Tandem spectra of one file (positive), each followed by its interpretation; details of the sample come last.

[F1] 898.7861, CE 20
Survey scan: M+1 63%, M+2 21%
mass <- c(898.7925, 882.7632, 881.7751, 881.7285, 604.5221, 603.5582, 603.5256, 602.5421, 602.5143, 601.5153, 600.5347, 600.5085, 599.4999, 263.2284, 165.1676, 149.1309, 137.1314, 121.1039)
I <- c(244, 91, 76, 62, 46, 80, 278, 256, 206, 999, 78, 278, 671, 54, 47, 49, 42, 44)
assignment <- c("C57H104NO6+ (precursor)", "C56H100NO6+ (loss of CH4)", NA, NA, NA, "C36H75O6+", NA, "C35H72NO6+", "C38H68NO4+", "C39H69O4+", "C39H70NO3+", NA, "C39H67O4+", NA, NA, "C11H17+", "C10H17+", NA)
Annotation: Composition C57H104NO6+; not identified further. Likely class: Glycerolipids. Elutes at 8.3 min.

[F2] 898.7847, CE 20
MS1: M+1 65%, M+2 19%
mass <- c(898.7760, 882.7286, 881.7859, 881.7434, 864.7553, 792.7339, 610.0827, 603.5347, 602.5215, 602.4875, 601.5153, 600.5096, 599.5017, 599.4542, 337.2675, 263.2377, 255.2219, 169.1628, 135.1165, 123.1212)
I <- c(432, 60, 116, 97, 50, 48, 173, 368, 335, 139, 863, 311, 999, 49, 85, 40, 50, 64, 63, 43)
assignment <- c("C57H104NO6+ (precursor)", NA, NA, NA, NA, NA, NA, "C39H71O4+", NA, NA, "C39H69O4+", NA, "C39H67O4+", NA, NA, "C18H31O+", NA, NA, "C10H15+", NA)
Annotation: [M+NH4]+ of TG 54:5, C57H100O6 (rule-based lipid annotation). Only the total of carbons and double bonds is known. Elutes at 8.3 min.

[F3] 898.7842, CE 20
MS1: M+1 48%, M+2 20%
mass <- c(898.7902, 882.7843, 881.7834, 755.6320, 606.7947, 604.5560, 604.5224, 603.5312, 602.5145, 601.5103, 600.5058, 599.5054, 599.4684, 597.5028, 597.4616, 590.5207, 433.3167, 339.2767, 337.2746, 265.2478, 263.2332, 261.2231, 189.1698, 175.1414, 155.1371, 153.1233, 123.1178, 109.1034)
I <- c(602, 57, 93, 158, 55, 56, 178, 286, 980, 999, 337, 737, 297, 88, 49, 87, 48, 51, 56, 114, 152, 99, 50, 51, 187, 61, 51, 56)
assignment <- c("C57H104NO6+ (precursor)", NA, NA, NA, NA, "C35H74NO6+", NA, "C39H71O4+", "C38H68NO4+", NA, NA, "C39H67O4+", "C38H63O5+", "C36H69O6+", NA, "C37H68NO4+", NA, NA, "C21H37O3+", NA, NA, "C18H29O+", NA, NA, NA, NA, "C9H15+", NA)
Annotation: Composition C57H104NO6+; not identified further. Elutes at 8.3 min.

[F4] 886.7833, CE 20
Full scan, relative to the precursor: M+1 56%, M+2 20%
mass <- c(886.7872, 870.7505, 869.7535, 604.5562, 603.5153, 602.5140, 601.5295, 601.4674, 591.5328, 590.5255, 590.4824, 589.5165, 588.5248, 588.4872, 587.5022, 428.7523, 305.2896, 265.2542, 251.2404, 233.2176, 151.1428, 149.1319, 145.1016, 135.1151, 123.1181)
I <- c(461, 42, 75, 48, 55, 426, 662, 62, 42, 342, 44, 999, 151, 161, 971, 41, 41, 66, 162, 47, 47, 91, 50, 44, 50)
assignment <- c("C56H104NO6+ (precursor)", "C55H100NO6+ (loss of CH4)", "C56H101O6+ (loss of NH3)", "C35H74NO6+", NA, "C38H68NO4+", NA, NA, "C38H71O4+", NA, "C36H64NO5+", "C38H69O4+", "C34H70NO6+", NA, "C38H67O4+", NA, NA, "C18H33O+", NA, NA, NA, "C11H17+", "C11H13+", "C10H15+", "C9H15+")
Annotation: Composition C56H104NO6+; not identified further. Likely class: Glycerolipids. Elutes at 8.4 min.

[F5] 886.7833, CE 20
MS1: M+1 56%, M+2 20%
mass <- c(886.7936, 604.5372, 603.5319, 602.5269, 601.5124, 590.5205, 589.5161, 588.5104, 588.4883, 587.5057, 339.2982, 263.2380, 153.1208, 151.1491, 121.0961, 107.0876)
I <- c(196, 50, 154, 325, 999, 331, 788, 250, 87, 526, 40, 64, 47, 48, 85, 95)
assignment <- c("C56H104NO6+ (precursor)", NA, NA, NA, "C39H69O4+", NA, "C38H69O4+", NA, NA, "C38H67O4+", NA, "C18H31O+", NA, "C11H19+", NA, NA)
Annotation: Composition C56H104NO6+; not identified further. Likely class: Glycerolipids. Elutes at 8.4 min.

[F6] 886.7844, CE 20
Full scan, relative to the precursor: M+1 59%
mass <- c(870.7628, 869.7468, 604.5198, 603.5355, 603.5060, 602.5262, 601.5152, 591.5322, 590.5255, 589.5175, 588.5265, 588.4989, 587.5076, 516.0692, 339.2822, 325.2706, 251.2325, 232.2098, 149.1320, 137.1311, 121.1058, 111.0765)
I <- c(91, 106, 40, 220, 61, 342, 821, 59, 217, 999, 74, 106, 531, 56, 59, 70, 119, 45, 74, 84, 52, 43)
assignment <- c("C55H100NO6+ (loss of CH4)", NA, NA, "C39H71O4+", NA, NA, "C39H69O4+", "C38H71O4+", NA, "C38H69O4+", "C34H70NO6+", "C37H66NO4+", "C38H67O4+", NA, NA, "C20H37O3+", NA, NA, "C11H17+", "C10H17+", NA, NA)
Annotation: [M+NH4]+ of TG 53:4, C56H100O6 (rule-based lipid annotation). Elutes at 8.4 min.

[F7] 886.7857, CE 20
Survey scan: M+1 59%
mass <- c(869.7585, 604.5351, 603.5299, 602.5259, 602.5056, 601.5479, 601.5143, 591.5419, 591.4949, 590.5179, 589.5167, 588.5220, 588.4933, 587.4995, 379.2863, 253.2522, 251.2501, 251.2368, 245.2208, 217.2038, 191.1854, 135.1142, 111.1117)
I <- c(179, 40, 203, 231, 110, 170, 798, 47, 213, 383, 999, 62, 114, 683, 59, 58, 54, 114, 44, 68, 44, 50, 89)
assignment <- c("C56H101O6+ (loss of NH3)", NA, "C39H71O4+", NA, NA, NA, "C39H69O4+", NA, "C37H67O5+", NA, "C38H69O4+", "C34H70NO6+", "C37H66NO4+", "C38H67O4+", "C23H39O4+", "C17H33O+", NA, "C17H31O+", NA, NA, NA, NA, NA)
Annotation: Composition C56H104NO6+; not identified further. Likely class: Glycerolipids. Elutes at 8.4 min.

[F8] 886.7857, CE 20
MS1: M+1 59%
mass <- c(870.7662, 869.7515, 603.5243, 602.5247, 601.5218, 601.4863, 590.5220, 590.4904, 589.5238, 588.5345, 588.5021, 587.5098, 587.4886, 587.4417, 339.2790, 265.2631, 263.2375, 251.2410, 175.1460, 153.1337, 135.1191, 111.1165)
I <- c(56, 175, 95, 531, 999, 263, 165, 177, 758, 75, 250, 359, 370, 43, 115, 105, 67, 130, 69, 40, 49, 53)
assignment <- c(NA, "C56H101O6+ (loss of NH3)", NA, NA, "C39H69O4+", "C38H65O5+", NA, NA, "C38H69O4+", "C38H70NO3+", "C37H66NO4+", NA, NA, NA, NA, NA, "C18H31O+", NA, NA, NA, NA, "C8H15+")
Annotation: Composition C56H104NO6+; not identified further. Likely class: Glycerolipids. Elutes at 8.4 min.

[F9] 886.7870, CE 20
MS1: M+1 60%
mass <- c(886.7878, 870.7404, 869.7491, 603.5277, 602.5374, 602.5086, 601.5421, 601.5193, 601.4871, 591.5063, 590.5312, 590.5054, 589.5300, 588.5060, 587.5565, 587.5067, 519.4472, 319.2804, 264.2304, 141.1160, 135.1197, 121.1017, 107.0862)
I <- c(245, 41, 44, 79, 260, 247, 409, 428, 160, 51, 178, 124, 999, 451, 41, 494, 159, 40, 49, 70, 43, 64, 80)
assignment <- c("C56H104NO6+ (precursor)", NA, NA, NA, "C35H72NO6+", "C38H68NO4+", "C36H73O6+", "C39H69O4+", "C38H65O5+", NA, NA, NA, NA, NA, "C36H75O5+", "C38H67O4+", NA, NA, "C17H30NO+", NA, NA, "C9H13+", "C8H11+")
Annotation: Composition C56H104NO6+; not identified further. Likely class: Glycerolipids. Elutes at 8.4 min.

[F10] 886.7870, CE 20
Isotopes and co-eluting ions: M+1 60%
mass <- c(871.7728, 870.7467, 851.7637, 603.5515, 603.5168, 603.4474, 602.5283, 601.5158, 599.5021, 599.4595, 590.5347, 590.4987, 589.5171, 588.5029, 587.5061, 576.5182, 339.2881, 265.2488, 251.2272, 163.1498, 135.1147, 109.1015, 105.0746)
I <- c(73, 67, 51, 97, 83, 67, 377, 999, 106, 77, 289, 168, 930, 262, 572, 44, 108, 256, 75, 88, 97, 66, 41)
assignment <- c(NA, "C55H100NO6+ (loss of CH4)", NA, "C36H75O6+", NA, NA, NA, "C39H69O4+", "C39H67O4+", NA, "C34H72NO6+", NA, "C38H69O4+", "C37H66NO4+", "C38H67O4+", "C33H70NO6+", "C21H39O3+", NA, NA, "C12H19+", NA, "C8H13+", NA)
Annotation: Composition C56H104NO6+; not identified further. Likely class: Glycerolipids. Elutes at 8.4 min.

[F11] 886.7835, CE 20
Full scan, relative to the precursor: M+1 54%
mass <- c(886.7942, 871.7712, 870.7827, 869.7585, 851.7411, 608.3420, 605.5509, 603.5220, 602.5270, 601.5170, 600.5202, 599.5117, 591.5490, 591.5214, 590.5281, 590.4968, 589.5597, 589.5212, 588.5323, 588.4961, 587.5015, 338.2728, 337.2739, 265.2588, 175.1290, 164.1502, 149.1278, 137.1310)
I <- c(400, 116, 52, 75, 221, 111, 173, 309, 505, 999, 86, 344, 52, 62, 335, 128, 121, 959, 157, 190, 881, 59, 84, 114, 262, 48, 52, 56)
assignment <- c("C56H104NO6+ (precursor)", NA, NA, "C56H101O6+ (loss of NH3)", "C56H99O5+ (loss of H2O + NH3)", NA, "C39H73O4+", NA, NA, "C39H69O4+", "C35H70NO6+", NA, NA, NA, NA, NA, "C39H73O3+", "C38H69O4+", "C38H70NO3+", "C37H66NO4+", "C38H67O4+", "C20H36NO3+", "C21H37O3+", NA, NA, NA, NA, "C10H17+")
Annotation: Composition C56H104NO6+; not identified further. Likely class: Glycerolipids. Elutes at 8.4 min.

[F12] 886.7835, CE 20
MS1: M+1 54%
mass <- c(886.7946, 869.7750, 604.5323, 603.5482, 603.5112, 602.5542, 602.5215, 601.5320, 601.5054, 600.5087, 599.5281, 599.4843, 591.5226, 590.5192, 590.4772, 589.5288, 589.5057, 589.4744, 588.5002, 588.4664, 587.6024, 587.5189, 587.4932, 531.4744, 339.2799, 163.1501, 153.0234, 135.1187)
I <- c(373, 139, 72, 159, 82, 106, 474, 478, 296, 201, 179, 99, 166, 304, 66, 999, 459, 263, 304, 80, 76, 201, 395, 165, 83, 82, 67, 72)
assignment <- c("C56H104NO6+ (precursor)", NA, "C38H70NO4+", NA, NA, "C39H72NO3+", NA, NA, NA, NA, "C36H71O6+", NA, NA, "C37H68NO4+", NA, NA, NA, NA, "C37H66NO4+", "C36H62NO5+", NA, "C35H71O6+", NA, "C35H63O3+", NA, NA, NA, NA)
Annotation: Composition C56H104NO6+; not identified further. Likely class: Glycerolipids. Elutes at 8.4 min.

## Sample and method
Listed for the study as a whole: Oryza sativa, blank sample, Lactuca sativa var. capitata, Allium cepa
Acquired on: Waters Xevo G2 Q-Tof
Sample metadata: tissue: bulb; organism: Allium cepa
Title: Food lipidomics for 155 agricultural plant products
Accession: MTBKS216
